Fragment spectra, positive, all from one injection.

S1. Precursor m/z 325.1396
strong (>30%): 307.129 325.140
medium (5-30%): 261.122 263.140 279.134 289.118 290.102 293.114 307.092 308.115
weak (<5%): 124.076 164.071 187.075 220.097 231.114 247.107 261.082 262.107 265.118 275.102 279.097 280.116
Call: Ion formula C15H21N2O6+; adduct and structure open. Confidence 0.99. RT = 2.2 min

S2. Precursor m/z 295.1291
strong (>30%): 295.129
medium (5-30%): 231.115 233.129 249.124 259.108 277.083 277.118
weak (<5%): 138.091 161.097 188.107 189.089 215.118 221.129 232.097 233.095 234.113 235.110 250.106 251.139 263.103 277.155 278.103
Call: Ion formula C14H19N2O5+; adduct and structure open. Confidence 1.00. RT = 2.2 min

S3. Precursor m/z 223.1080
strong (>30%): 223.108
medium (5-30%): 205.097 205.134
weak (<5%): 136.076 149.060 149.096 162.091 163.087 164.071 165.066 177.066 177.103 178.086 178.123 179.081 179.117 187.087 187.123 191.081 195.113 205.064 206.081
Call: C11H15N2O3+; most likely C11H14N2O3 as [M+H]+. No structure assigned. Confidence 0.76. RT = 2.3 min

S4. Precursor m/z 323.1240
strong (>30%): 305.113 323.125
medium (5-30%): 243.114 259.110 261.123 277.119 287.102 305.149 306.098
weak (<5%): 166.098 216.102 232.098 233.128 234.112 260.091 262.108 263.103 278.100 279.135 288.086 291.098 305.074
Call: Ion formula C15H19N2O6+; adduct and structure open. Confidence 0.99. RT = 2.3 min

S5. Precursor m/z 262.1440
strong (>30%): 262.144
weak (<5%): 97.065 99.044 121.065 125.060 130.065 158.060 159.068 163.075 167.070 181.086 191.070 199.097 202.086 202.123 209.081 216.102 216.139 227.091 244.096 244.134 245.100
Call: Ion formula C15H20NO3+; adduct and structure open. Confidence 0.97. RT = 2.3 min.
Ranked candidates for C15H19NO3 [M+H]+: O=C1C=C2C(CCN3C(=O)CC4CCCCC243)CO1: 16%; not listed: 84%

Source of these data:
Source given for the study: environmental samples
Instrument: Q Exactive
Preparation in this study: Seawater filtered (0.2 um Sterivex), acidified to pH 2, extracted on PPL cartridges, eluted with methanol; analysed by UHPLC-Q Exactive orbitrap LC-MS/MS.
Run details: setting: dark incubation experiment; time: initial; material: seawater dissolved organic matter extract; extract: PPL solid-phase extraction, methanol eluate
Dataset: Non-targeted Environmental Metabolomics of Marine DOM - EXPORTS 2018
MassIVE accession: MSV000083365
